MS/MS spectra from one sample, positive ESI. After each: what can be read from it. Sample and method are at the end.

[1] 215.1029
82.0656 43 C5H8N+ (C4H7NO4 lost)
85.0401 66 C3H5N2O+ (C6H10O3 lost)
86.0969 182 C5H12N+ (C4H3NO4 lost)
99.0920 162 C5H11N2+ (C4H4O4 lost)
102.0552 67 C4H8NO2+ (C5H7NO2 lost)
113.0347 46 C4H5N2O2+ (C5H10O2 lost)
116.0707 217 C5H10NO2+ (C4H5NO2 lost)
127.0866 987 C6H11N2O+ (C3H4O3 lost)
128.0902 78
141.1021 25
155.0699 38
155.0812 246 C7H11N2O2+ (C2H4O2 lost)
156.0848 24
187.1074 22
197.0919 999 C9H13N2O3+ (H2O lost)
198.0953 139
215.1059 40
Call: C9H15N2O4+; most likely C9H14N2O4 as [M+H]+. No structure assigned. Eluted at 0.6 min.
Possible structures for C9H14N2O4 [M+H]+ (probability): Cairomycin A, CC(C)C1NC(=O)C(CC(=O)O)NC1=O: 0.10; other: 0.90

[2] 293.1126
84.0449 214 C4H6NO+
84.0813 69 C5H10N+
86.0606 48 C4H8NO+
86.0970 82 C5H12N+
102.0554 22
107.0494 361 C7H7O+ (C7H10N2O4 lost)
108.0527 34
116.0707 52 C5H10NO2+ (C9H7NO3 lost)
119.0492 23
120.0809 90 C8H10N+ (C6H7NO5 lost)
125.0712 28
129.1023 36
130.0503 27
130.0651 89 C9H8N+ (C5H9NO5 lost)
132.0655 23
136.0757 999 C8H10NO+ (C6H7NO4 lost)
137.0791 105
138.0525 50
143.1179 31
147.0765 24
153.0658 69 C7H9N2O2+ (C7H8O3 lost)
158.0601 47 C10H8NO+ (C4H9NO4 lost)
197.0895 91
201.1022 82 C12H13N2O+ (C2H4O4 lost)
202.0869 118 C12H12NO2+ (C2H5NO3 lost)
203.0903 21
216.0766 88
247.1075 702 C13H15N2O3+ (CH2O2 lost)
247.1546 23
248.1109 138
262.0820 49
271.0597 66
275.1022 298 C14H15N2O4+ (H2O lost)
276.1057 66
289.0703 167
293.1126 90 precursor
Call: C14H17N2O5+; most likely C14H16N2O5 as [M+H]+. No structure assigned. Eluted at 0.6 min.
Possible structures for C14H16N2O5 [M+H]+ (probability): O=C(O)CCC1NC(=O)C(Cc2ccc(O)cc2)NC1=O (in silico): 0.14; other: 0.86

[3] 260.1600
75.0559 120 C2H7N2O+ (C9H15NO3 lost)
84.0449 254 C4H6NO+ (C7H16N2O3 lost)
84.0812 37
86.0969 821 C5H12N+ (C6H10N2O4 lost)
87.1001 37
102.0552 85 C4H8NO2+ (C7H14N2O2 lost)
107.0494 28
116.0708 129 C5H10NO2+ (C6H12N2O2 lost)
129.0659 144 C5H9N2O2+ (C6H13NO2 lost)
129.1022 22
132.1019 227 C6H14NO2+ (C5H8N2O2 lost)
136.0756 62 C8H10NO+ (C3H12N2O3 lost)
143.1178 999 C7H15N2O+ (C4H7NO3 lost)
144.1216 94
146.0600 20
148.0602 55 C5H10NO4+ (C6H12N2 lost)
155.0700 35
167.0814 74 C8H11N2O2+ (C3H11NO2 lost)
171.1126 184 C8H15N2O2+ (C3H7NO2 lost)
172.1161 24
195.0761 38
197.1283 572 C10H17N2O2+ (CH5NO2 lost)
198.1315 48
225.1230 33
227.1134 82
243.1336 274 C11H19N2O4+ (NH3 lost)
244.1394 71
Call: C11H22N3O4+; most likely C11H21N3O4 as [M+H]+. No structure assigned. Likely class: Carboxylic acids and derivatives. Eluted at 0.6 min.
Possible structures for C11H21N3O4 [M+H]+ (probability): Gly-Ile-Ala, CCC(C)C(NC(=O)CN)C(=O)NC(C)C(=O)O: 0.09; Gly-Ala-Ile, CCC(C)C(NC(=O)C(C)NC(=O)CN)C(=O)O: 0.06; Ala-Gly-Ile, CCC(C)C(NC(=O)CNC(=O)C(C)N)C(=O)O: 0.04; Gly-Leu-Ala, CC(C)CC(NC(=O)CN)C(=O)NC(C)C(=O)O: 0.03; other: 0.78

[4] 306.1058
84.0450 9 C4H6NO+
84.0813 12 C5H10N+
86.0605 13 C4H8NO+
86.0969 25 C5H12N+
98.0603 7
105.0338 8 C7H5O+
110.0716 10 C5H8N3+ (C7H9NaO5 lost)
116.0708 29 C5H10NO2+ (C7H7N2NaO3 lost)
125.0709 8 C6H9N2O+ (C6H8NNaO4 lost)
127.0868 8 C6H11N2O+ (C6H6NNaO4 lost)
129.1023 14 C6H13N2O+ (C6H4NNaO4 lost)
138.0525 22 C5H9NNaO2+ (C7H8N2O3 lost)
143.1173 5
167.1178 19 C9H15N2O+ (C3H2NNaO4 lost)
173.1284 7
177.0627 6
191.0424 10 C7H8N2NaO3+ (C5H9NO2 lost)
195.0756 6
195.1126 136 C10H15N2O2+ (C2H2NNaO3 lost)
201.1233 7
202.1262 12
209.0531 190 C7H10N2NaO4+ (C5H7NO lost)
210.0565 19
265.0490 11
283.0598 62
284.0631 8
289.0293 11
301.0703 21
306.1056 999 precursor
Call: C12H17N3NaO5+; most likely C12H17N3O5 as [M+Na]+. No structure assigned. Eluted at 0.5 min.
Possible structures for C12H17N3O5 [M+Na]+ (probability): O=C1CCC(C(=O)NCC(=O)N2CCCC2C(=O)O)N1: 0.49; other: 0.51

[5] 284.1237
84.0449 124 C4H6NO+
113.0711 23
116.0707 999 C5H10NO2+ (C7H8N2O3 lost)
117.0741 69
141.0657 80 C6H9N2O2+ (C6H9NO3 lost)
169.0605 86 C7H9N2O3+ (C5H9NO2 lost)
173.0919 169 C7H13N2O3+ (C5H5NO2 lost)
284.1248 26 precursor
Call: Ion formula C12H18N3O5+; adduct and structure open. Eluted at 0.5 min.

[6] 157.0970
75.0559 54 C2H7N2O+ (C5H6O lost)
78.9975 23
83.0496 230 C5H7O+ (C2H6N2O lost)
84.0813 293 C5H10N+ (C2H3NO2 lost)
86.0605 18 C4H8NO+ (C3H5NO lost)
88.9689 61
90.9480 63
96.0686 28
97.0079 126
100.0760 291 C5H10NO+ (C2H3NO lost)
101.0348 26 C3H5N2O2+ (C4H8 lost)
101.0793 20
101.1075 27 C5H13N2+ (C2O2 lost)
106.9922 123
107.9506 44
108.9585 22
109.0762 122 C6H9N2+ (CH4O2 lost)
111.0556 38 C5H7N2O+ (C2H6O lost)
111.9686 24
112.0759 391 C6H10NO+ (CH3NO lost)
113.0711 110 C5H9N2O+ (C2H4O lost)
113.0792 29
113.1077 28 C6H13N2+ (CO2 lost)
113.9638 23
114.0551 32 C5H8NO2+ (C2H5N lost)
115.0867 22 C5H11N2O+ (C2H2O lost)
125.0025 339
125.9610 81
128.9507 277
129.1022 160 C6H13N2O+ (CO lost)
135.9453 130
140.0708 23 C7H10NO2+ (NH3 lost)
142.0648 20
146.9611 256
153.9557 126
157.0970 999 precursor
Call: Ion formula C7H13N2O2+; adduct and structure open. Eluted at 0.5 min.

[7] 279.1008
84.0449 405 C4H6NO+ (C6H13NO4S lost)
85.0481 20
87.0268 22 C4H7S+ (C6H12N2O5 lost)
102.0553 76 C4H8NO2+ (piece *CCC(N)C(=O)O)
104.0531 743 C4H10NS+ (C6H9NO5 lost)
105.0568 39
106.0488 24
120.0809 66
122.0601 31 C7H8NO+ (C3H11NO4S lost)
130.0499 189 C5H8NO3+ (C5H11NO2S lost)
132.0655 75
133.0317 716 C5H9O2S+ (piece *C(CCSC)C(=O)O)
134.0352 50
150.0582 999 C5H12NO2S+ (C5H7NO3 lost)
151.0618 74
152.0535 33
168.0653 88 C8H10NO3+ (C2H9NO2S lost)
170.0630 32 C8H12NOS+ (C2H7NO4 lost)
216.0687 97 C9H14NO3S+ (CH5NO2 lost)
261.0883 26
262.0735 76 C10H16NO5S+ (NH3 lost)
279.1006 139 precursor
Call: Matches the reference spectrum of gamma-Glutamylmethionine. Formula C10H18N2O5S, ion [M+H]+, structure CSCCC(N=C(O)CCC(N)C(=O)O)C(=O)O. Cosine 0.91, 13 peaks. Eluted at 0.5 min.

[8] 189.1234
75.0559 56 C2H7N2O+ (C6H10O2 lost)
86.0606 46 C4H8NO+ (C4H9NO2 lost)
86.0970 999 C5H12N+ (C3H5NO3 lost)
87.0445 420 C4H7O2+ (C4H10N2O lost)
87.1002 65
88.0762 25
116.9663 25
130.0863 434
132.1019 698 C6H14NO2+ (C2H3NO lost)
133.1053 57
139.9821 40
141.0659 46
143.1178 559 C7H15N2O+ (CH2O2 lost)
144.1216 54
167.9769 73
189.1231 40 precursor
Call: C8H16N2O3, [M+H]+: Gly-Leu or an isomer (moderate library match). CC(C)CC(NC(=O)CN)C(=O)O Could also be Gly-Ile (CCC(C)C(NC(=O)CN)C(=O)O). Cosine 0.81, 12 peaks. Eluted at 0.6 min.

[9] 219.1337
84.0449 95 C4H6NO+ (C5H13NO3 lost)
85.0653 29
86.0969 963 C5H12N+ (C4H7NO4 lost)
87.0557 109 C3H7N2O+ (C6H12O3 lost)
87.1002 61
90.0554 451 C3H8NO2+ (C6H11NO2 lost)
98.0240 24
103.0755 32
105.0661 37
107.0495 34
116.0344 61 C4H6NO3+ (C5H13NO lost)
124.0757 50 C7H10NO+ (C2H9NO3 lost)
128.1070 117 C7H14NO+ (C2H5NO3 lost)
130.0651 88 C9H8N+ (H11NO4 lost)
132.0445 31
132.1019 999 C6H14NO2+ (C3H5NO2 lost)
133.1053 81
142.0860 28
153.0181 24
157.0758 50
158.0600 168
171.0285 35
171.0762 25
173.1283 993 C8H17N2O2+ (CH2O2 lost)
174.1318 111
175.0864 545
184.0966 106 C9H14NO3+ (H2O + NH3 lost)
201.1228 41 C9H17N2O3+ (H2O lost)
202.1072 153 C9H16NO4+ (NH3 lost)
204.0647 21
219.1335 171 precursor
Call: C9H19N2O4+; most likely C9H18N2O4 as [M+H]+. No structure assigned. Eluted at 0.6 min.

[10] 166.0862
84.9602 25
103.0545 35
120.0809 999 C8H10N+ (CH2O2 lost)
121.0843 115
131.0492 32
142.9668 49
166.0859 36 precursor
Call: Ion formula C9H12NO2+; adduct and structure open. Eluted at 0.1 min.

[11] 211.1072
84.0449 166 C4H6NO+ (C6H9NO2 lost)
84.0813 37
85.0402 237 C3H5N2O+ (C7H10O2 lost)
86.0606 33
86.0969 43 C5H12N+ (C5H3NO3 lost)
96.0811 86 C6H10N+ (C4H5NO3 lost)
113.0348 105 C4H5N2O2+ (C6H10O lost)
113.1076 270 C6H13N2+ (C4H2O3 lost)
114.1110 21
116.0709 21
120.0810 20
123.0918 89 C7H11N2+ (C3H4O3 lost)
124.0758 28
130.0863 319 C6H12NO2+ (C4H3NO lost)
135.0916 189 C8H11N2+ (C2H4O3 lost)
139.1227 35
141.1021 999 C7H13N2O+ (C3H2O2 lost)
142.1058 106
147.0912 28
149.1072 120 C9H13N2+ (CH2O3 lost)
150.0913 21
151.0860 31
155.1178 24
165.1020 40 C9H13N2O+ (CH2O2 lost)
166.0856 24
167.1178 66 C9H15N2O+ (CO2 lost)
169.0971 221 C8H13N2O2+ (C2H2O lost)
170.1011 29
177.1021 305
183.1128 60 C9H15N2O2+ (CO lost)
195.1124 228
211.1074 414 precursor
Call: Ion formula C10H15N2O3+; adduct and structure open. Eluted at 0.7 min.

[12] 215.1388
84.0448 27
84.0813 23
85.0401 41 C3H5N2O+ (C7H14O2 lost)
86.0605 22
86.0969 326 C5H12N+ (C5H7NO3 lost)
87.1001 21
99.0921 22
101.0713 40 C4H9N2O+ (C6H10O2 lost)
111.0442 26
113.0712 77 C5H9N2O+ (C5H10O2 lost)
113.1075 43 C6H13N2+ (C4H6O3 lost)
114.0915 63 C6H12NO+ (C4H7NO2 lost)
116.0707 63 C5H10NO2+ (C5H9NO lost)
126.1277 62 C8H16N+ (C2H3NO3 lost)
127.0866 120 C6H11N2O+ (C4H8O2 lost)
141.0661 23
141.1021 518 C7H13N2O+ (C3H6O2 lost)
141.1384 197 C8H17N2+ (C2H2O3 lost)
142.1060 44
142.1225 20
143.1174 25
152.1069 34
153.1017 37
155.0700 62 C8H11O3+ (C2H8N2 lost)
155.0815 30
169.0608 30
169.1334 999 C9H17N2O+ (CH2O2 lost)
170.1369 127
171.1121 27
173.0805 32
187.1438 85 C9H19N2O2+ (CO lost)
197.0920 115
197.1283 404 C10H17N2O2+ (H2O lost)
198.1318 64
215.1389 300 precursor
Call: Ion formula C10H19N2O3+; adduct and structure open. Eluted at 0.7 min.

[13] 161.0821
79.0296 110 C4H3N2+ (C4H6N2 lost)
81.0458 39
92.0497 110 C6H6N+ (C2H3N3 lost)
93.0451 614 C5H5N2+ (C3H4N2 lost)
94.0413 54
95.0609 189 C5H7N2+ (C3H2N2 lost)
96.0448 242
105.0458 20
107.0619 75
108.0570 72
111.0556 102
119.0605 231 C7H7N2+ (CH2N2 lost)
120.0557 939 C6H6N3+ (C2H3N lost)
121.0645 223 C6H7N3+•
122.0677 19
123.0816 20
134.0713 173 C7H8N3+ (HCN lost)
136.0524 59
161.0822 999 precursor
Call: Ion formula C8H9N4+; adduct and structure open. Eluted at 0.2 min.

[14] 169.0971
84.0449 7 C4H6NO+ (C4H7NO lost)
96.0811 21 C6H10N+ (C2H3NO2 lost)
98.0604 104 C5H8NO+ (C3H5NO lost)
99.0636 7
113.1075 10 C6H13N2+ (C2O2 lost)
120.0809 14
121.0842 7
122.0876 11
124.0758 13 C7H10NO+ (CH3NO lost)
125.1074 9 C7H13N2+ (CO2 lost)
141.1021 64 C7H13N2O+ (CO lost)
142.1059 7
151.1228 13
152.0703 14 C8H10NO2+ (NH3 lost)
169.0969 999 precursor
Call: Ion formula C8H13N2O2+; adduct and structure open. Eluted at 0.5 min.

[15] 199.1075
84.0449 32
84.9602 33
86.0969 34
100.0760 999 C5H10NO+ (C4H5NO2 lost)
101.0793 69
109.0763 146 C6H9N2+ (C3H6O3 lost)
121.0761 245 C7H9N2+ (C2H6O3 lost)
125.0710 85 C6H9N2O+ (C3H6O2 lost)
133.0759 44 C8H9N2+ (CH6O3 lost)
135.0916 173 C8H11N2+ (CH2O2 + H2O lost)
137.0707 38
145.0758 38
151.0865 35
153.1021 161 C8H13N2O+ (CH2O2 lost)
155.1176 37
163.0864 476 C9H11N2O+ (2 H2O lost)
164.0900 59
172.0054 27
181.0970 425 C9H13N2O2+ (H2O lost)
181.1325 68
182.1009 54
183.1131 23
199.1075 608 precursor
Call: Ion formula C9H15N2O3+; adduct and structure open. Possibly formed in the source. Eluted at 0.5 min.

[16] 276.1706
84.0813 224 C5H10N+ (C10H12N2O2 lost)
86.0969 27
91.0546 138 C7H7+ (C8H15N3O2 lost)
112.0759 69 C6H10NO+ (C9H12N2O lost)
120.0809 200 C8H10N+ (C7H12N2O2 lost)
121.0843 23
129.1022 97 C6H13N2O+ (C9H9NO lost)
130.0651 57 C9H8N+ (C6H14N2O2 lost)
175.0864 234 C10H11N2O+ (C5H11NO lost)
176.0897 30
186.1275 59 C13H16N+ (C2H6N2O2 lost)
203.0813 89 C11H11N2O2+ (C4H11N lost)
214.1228 21
231.1490 208 C14H19N2O+ (CH3NO lost)
232.1523 42
259.1438 999 C15H19N2O2+ (NH3 lost)
260.1470 222
276.1703 655 precursor
Call: Ion formula C15H22N3O2+; adduct and structure open. Likely class: Carboxylic acids and derivatives. Eluted at 0.6 min.
Possible structures for C15H21N3O2 [M+H]+ (probability): 3-(4-aminobutyl)-6-benzylpiperazine-2,5-dione, NCCCCC1NC(=O)C(Cc2ccccc2)NC1=O: 0.41; other: 0.59

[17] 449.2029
84.0449 42 C4H6NO+
86.0969 22
116.0708 999 C5H10NO2+
117.0742 66
120.0809 514 C8H10N+
121.0844 45
129.1021 22
141.0658 36
155.0701 26
166.0861 425 C9H12NO2+
167.0899 51
169.0604 56 C7H9N2O3+
173.0920 110 C7H13N2O3+
266.1133 41 C12H16N3O4+ (C9H13NO3 lost)
284.1237 259 C12H18N3O5+ (C9H11NO2 lost)
285.1271 45
433.2073 22
Call: C21H29N4O7+; most likely C21H28N4O7 as [M+H]+. No structure assigned. Eluted at 0.5 min.

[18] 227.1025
84.0449 580 C4H6NO+ (C6H9NO3 lost)
85.0482 32
116.0708 999 C5H10NO2+ (C5H5NO2 lost)
117.0741 72
181.0970 433 C9H13N2O2+ (CH2O2 lost)
182.1006 58
183.1130 30
209.0918 559 C10H13N2O3+ (H2O lost)
210.0952 78
227.1024 349 precursor
Call: Ion formula C10H15N2O4+; adduct and structure open. Likely class: Carboxylic acids and derivatives. Possibly formed in the source. Eluted at 0.6 min.

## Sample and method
Source: Rothia sp.
Instrument: Q-Exactive
Preparation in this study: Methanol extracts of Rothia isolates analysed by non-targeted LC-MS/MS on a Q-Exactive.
Extract: methanol
Strain: isolate 4
Dataset: Rothia Isolates
Keywords: Metabolic profile, Rothia, Valinomycin, non-targeted LC-MS/MS
